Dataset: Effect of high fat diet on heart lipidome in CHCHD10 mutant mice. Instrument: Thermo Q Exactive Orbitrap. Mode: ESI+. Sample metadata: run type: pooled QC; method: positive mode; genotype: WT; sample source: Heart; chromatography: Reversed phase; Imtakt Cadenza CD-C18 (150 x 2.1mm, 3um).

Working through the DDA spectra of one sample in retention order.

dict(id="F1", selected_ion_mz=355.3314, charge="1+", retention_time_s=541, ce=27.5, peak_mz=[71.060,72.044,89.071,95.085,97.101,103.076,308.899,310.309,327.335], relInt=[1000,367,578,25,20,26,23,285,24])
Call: C21H43N2O2+; most likely C21H42N2O2 as [M+H]+. No structure assigned. (p = 0.79).
Peak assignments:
  310.309 = C20H40NO+ (CH3NO lost)
  89.071 = C3H9N2O+
  72.044 = C3H6NO+
  71.060 = C3H7N2+

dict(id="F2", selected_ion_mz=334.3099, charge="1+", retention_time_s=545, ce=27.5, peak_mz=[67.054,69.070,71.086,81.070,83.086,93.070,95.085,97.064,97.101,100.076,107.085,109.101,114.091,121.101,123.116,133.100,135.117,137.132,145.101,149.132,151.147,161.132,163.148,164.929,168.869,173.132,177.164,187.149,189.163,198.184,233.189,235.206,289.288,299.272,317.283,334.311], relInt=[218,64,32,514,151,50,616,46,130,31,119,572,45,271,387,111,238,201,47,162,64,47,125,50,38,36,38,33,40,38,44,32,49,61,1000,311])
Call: The ion is C22H40NO+. (p = 1.00).
Peak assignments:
  334.311 = precursor
  317.283 = C22H37O+ (NH3 lost)
  299.272 = C22H35+ (H2O + NH3 lost)
  289.288 = C21H37+ (CH3NO lost)
  233.189 = C16H25O+
  163.148 = C12H19+
  161.132 = C12H17+
  151.147 = C11H19+
  149.132 = C11H17+
  145.101 = C11H13+
  137.132 = C10H17+
  135.117 = C10H15+
  133.100 = C10H13+
  123.116 = C9H15+
  121.101 = C9H13+
  114.091 = C6H12NO+
  109.101 = C8H13+
  107.085 = C8H11+
  97.101 = C7H13+
  97.064 = C6H9O+
  95.085 = C7H11+
  93.070 = C7H9+
  83.086 = C6H11+
  81.070 = C6H9+
  69.070 = C5H9+
  67.054 = C5H7+

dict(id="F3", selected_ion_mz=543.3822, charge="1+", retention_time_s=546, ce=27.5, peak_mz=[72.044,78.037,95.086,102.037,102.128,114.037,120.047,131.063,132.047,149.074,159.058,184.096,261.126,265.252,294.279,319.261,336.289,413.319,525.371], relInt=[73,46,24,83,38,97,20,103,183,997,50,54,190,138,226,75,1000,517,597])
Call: C29H55N2O5S+; most likely C29H54N2O5S as [M+H]+. No structure assigned. (p = 0.92).
Candidates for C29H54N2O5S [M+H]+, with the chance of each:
  CCCCCCCCC=CCCCCCCCC(=O)SCCNC(=O)CCNC(=O)C(O)C(C)(C)CO (in silico) 17%
  not listed 83%
Peak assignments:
  525.371 = C29H53N2O4S+ (H2O lost)
  413.319 = C23H45N2O2S+
  336.289 = C21H38NO2+
  294.279 = C19H36NO+
  265.252 = C18H33O+
  184.096 = C9H14NO3+
  159.058 = C6H11N2OS+
  149.074 = C5H13N2OS+
  132.047 = C5H10NOS+
  131.063 = C5H11N2S+
  114.037 = C5H8NS+
  102.037 = C4H8NS+
  78.037 = C2H8NS+
  72.044 = C3H6NO+

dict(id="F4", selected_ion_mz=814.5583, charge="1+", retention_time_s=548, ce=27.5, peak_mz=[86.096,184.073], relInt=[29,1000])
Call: The ion is C44H81NO10P+. (p = 0.91).
Candidates, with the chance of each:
  p-isopgf2-pc, CCCCCCCCCCCCCCCC(=O)OCC(COP(=O)([O-])OCC[N+](C)(C)C)OC(=O)CCCC=CCC1C(O)CC(O)C1C=CC(O)CCCCC as [M+H-H2O]+ 24%
  CCCCCCCCCCCCCCC=COCC(COP(=O)([O-])OCC[N+](C)(C)C)OC(=O)CCCC=CCC1C(O)CC(=O)C1C=CC(O)CCCCC as [M+H]+ 4%
  CCCCCCCCCCCCCCC=COCC(COP(=O)([O-])OCC[N+](C)(C)C)OC(=O)CCCC=CCC1C(=O)CC(O)C1C=CC(O)CCCCC as [M+H]+ 3%
  not listed 69%

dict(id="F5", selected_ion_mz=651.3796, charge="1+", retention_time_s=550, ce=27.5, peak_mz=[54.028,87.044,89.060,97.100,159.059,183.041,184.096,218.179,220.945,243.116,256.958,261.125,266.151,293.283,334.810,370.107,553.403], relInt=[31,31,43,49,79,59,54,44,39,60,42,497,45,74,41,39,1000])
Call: Not annotated.

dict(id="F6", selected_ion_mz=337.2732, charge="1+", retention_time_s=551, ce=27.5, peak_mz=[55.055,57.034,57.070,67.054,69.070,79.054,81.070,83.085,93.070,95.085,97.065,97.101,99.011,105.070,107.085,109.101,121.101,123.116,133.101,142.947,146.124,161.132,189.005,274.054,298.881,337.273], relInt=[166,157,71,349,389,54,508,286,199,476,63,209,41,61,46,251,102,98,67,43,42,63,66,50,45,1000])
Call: The ion is C21H37O3+. (p = 1.00).
Peak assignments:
  337.273 = precursor
  161.132 = C12H17+
  133.101 = C10H13+
  123.116 = C9H15+
  121.101 = C9H13+
  109.101 = C8H13+
  107.085 = C8H11+
  105.070 = C8H9+
  97.101 = C7H13+
  97.065 = C6H9O+
  95.085 = C7H11+
  93.070 = C7H9+
  83.085 = C6H11+
  81.070 = C6H9+
  79.054 = C6H7+
  69.070 = C5H9+
  67.054 = C5H7+
  57.070 = C4H9+
  57.034 = C3H5O+
  55.055 = C4H7+

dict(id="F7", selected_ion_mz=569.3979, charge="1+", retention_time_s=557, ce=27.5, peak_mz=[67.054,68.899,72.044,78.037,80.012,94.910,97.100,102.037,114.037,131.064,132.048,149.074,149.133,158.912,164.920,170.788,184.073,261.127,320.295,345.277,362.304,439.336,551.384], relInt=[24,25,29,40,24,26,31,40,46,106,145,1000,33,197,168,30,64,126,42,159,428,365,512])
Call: Unassigned.

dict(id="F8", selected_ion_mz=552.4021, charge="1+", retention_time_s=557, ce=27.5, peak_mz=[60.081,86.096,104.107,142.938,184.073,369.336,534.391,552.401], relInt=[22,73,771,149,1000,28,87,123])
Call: [M+H]+ of LPC 20:0, C28H58NO7P (rule-based lipid annotation).
Peak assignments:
  552.401 = precursor
  534.391 = C28H57NO6P+ (H2O lost)
  104.107 = C5H14NO+
  86.096 = C5H12N+

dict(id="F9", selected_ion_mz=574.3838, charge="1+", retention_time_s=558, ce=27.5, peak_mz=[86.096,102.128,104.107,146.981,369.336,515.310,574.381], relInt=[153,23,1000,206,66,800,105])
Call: C28H58NNaO7P+; most likely C28H58NO7P as [M+Na]+. No structure assigned. Likely class: Glycerophospholipids. (p = 0.99).
Peak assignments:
  574.381 = precursor
  515.310 = C25H49NaO7P+ (C3H9N lost)
  369.336 = C23H45O3+
  146.981 = C2H5NaO4P+
  104.107 = C5H14NO+
  86.096 = C5H12N+

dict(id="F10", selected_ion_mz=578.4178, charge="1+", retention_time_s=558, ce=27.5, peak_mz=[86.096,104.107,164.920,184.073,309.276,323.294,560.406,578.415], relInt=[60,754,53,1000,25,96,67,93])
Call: Lipid: LPC 22:1 (C30H60NO7P, [M+H]+).
Peak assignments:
  578.415 = precursor
  560.406 = C30H59NO6P+ (H2O lost)
  323.294 = C21H39O2+
  104.107 = C5H14NO+
  86.096 = C5H12N+

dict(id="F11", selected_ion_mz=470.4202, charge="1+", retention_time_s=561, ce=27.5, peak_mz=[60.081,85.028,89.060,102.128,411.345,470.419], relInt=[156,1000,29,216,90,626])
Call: Level 3: CAR 21:0 | C28H55NO4 | [M+H]+.
Peak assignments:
  470.419 = precursor
  411.345 = C25H47O4+ (C3H9N lost)
  102.128 = C6H16N+
  85.028 = C4H5O2+
  60.081 = C3H10N+

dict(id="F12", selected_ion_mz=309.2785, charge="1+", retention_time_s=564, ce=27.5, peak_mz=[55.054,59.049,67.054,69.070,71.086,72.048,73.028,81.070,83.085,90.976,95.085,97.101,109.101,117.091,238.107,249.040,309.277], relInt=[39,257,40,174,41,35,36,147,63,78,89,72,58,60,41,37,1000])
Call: The ion is C20H37O2+. (p = 0.99).
Peak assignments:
  309.277 = precursor
  117.091 = C6H13O2+
  109.101 = C8H13+
  97.101 = C7H13+
  95.085 = C7H11+
  83.085 = C6H11+
  81.070 = C6H9+
  73.028 = C3H5O2+
  71.086 = C5H11+
  69.070 = C5H9+
  67.054 = C5H7+
  59.049 = C3H7O+
  55.054 = C4H7+

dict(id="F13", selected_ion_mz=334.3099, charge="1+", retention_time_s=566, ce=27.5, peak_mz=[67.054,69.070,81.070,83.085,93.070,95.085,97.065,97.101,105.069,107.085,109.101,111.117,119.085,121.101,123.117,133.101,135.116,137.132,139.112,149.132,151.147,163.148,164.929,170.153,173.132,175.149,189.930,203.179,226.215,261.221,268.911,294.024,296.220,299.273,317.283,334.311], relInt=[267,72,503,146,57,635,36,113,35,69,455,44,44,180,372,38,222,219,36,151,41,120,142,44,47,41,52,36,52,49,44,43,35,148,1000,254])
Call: The ion is C22H40NO+. (p = 1.00).
Peak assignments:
  334.311 = precursor
  317.283 = C22H37O+ (NH3 lost)
  299.273 = C22H35+ (H2O + NH3 lost)
  261.221 = C18H29O+ (C4H11N lost)
  226.215 = C14H28NO+
  173.132 = C13H17+
  170.153 = C10H20NO+
  163.148 = C12H19+
  151.147 = C11H19+
  149.132 = C11H17+
  137.132 = C10H17+
  135.116 = C10H15+
  123.117 = C9H15+
  121.101 = C9H13+
  119.085 = C9H11+
  111.117 = C8H15+
  109.101 = C8H13+
  107.085 = C8H11+
  97.101 = C7H13+
  95.085 = C7H11+
  93.070 = C7H9+
  83.085 = C6H11+
  81.070 = C6H9+
  69.070 = C5H9+
  67.054 = C5H7+

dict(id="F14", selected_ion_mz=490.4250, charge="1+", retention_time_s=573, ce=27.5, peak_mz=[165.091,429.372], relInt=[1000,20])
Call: The ion is C31H56NO3+. (p = 0.96).
Peak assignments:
  165.091 = C10H13O2+

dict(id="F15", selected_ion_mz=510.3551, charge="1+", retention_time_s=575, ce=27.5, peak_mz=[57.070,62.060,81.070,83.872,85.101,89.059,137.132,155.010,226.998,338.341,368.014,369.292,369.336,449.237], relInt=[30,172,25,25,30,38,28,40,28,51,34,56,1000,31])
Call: LPE 20:0, C25H52NO7P, [M+H]+; lysophosphatidylethanolamine by its class-specific fragments.
Peak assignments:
  369.336 = C23H45O3+
  338.341 = C22H44NO+
  155.010 = C3H8O5P+
  62.060 = C2H8NO+

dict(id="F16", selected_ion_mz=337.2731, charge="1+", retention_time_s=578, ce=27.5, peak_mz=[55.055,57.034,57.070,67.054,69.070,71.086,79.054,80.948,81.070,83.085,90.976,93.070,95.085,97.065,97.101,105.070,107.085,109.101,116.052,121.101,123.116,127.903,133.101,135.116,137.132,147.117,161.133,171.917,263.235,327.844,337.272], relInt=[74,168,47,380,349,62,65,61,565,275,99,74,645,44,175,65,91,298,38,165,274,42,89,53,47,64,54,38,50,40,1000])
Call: The ion is C21H37O3+. (p = 1.00).
Peak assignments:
  337.272 = precursor
  161.133 = C12H17+
  147.117 = C11H15+
  137.132 = C10H17+
  135.116 = C10H15+
  133.101 = C10H13+
  123.116 = C9H15+
  121.101 = C9H13+
  109.101 = C8H13+
  107.085 = C8H11+
  105.070 = C8H9+
  97.101 = C7H13+
  97.065 = C6H9O+
  95.085 = C7H11+
  93.070 = C7H9+
  83.085 = C6H11+
  81.070 = C6H9+
  79.054 = C6H7+
  71.086 = C5H11+
  69.070 = C5H9+
  67.054 = C5H7+
  57.070 = C4H9+
  57.034 = C3H5O+
  55.055 = C4H7+

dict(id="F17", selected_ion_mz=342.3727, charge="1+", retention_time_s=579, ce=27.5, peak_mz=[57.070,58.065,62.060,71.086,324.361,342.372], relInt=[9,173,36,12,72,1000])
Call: C22H48NO+; most likely C22H47NO as [M+H]+. No structure assigned. (p = 0.71).
Peak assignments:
  342.372 = precursor
  324.361 = C22H46N+ (H2O lost)
  71.086 = C5H11+
  62.060 = C2H8NO+
  58.065 = C3H8N+
  57.070 = C4H9+

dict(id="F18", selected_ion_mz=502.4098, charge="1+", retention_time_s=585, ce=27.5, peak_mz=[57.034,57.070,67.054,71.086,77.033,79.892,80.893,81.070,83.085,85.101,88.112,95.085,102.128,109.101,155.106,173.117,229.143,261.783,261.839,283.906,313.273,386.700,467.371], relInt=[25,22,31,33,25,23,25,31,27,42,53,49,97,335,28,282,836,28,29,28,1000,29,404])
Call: Best ion formula, uncertain: C28H56NO6+.
Peak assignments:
  467.371 = C28H51O5+ (H2O + NH3 lost)
  313.273 = C19H37O3+
  229.143 = C12H21O4+
  173.117 = C9H17O3+
  109.101 = C8H13+
  95.085 = C7H11+
  85.101 = C6H13+
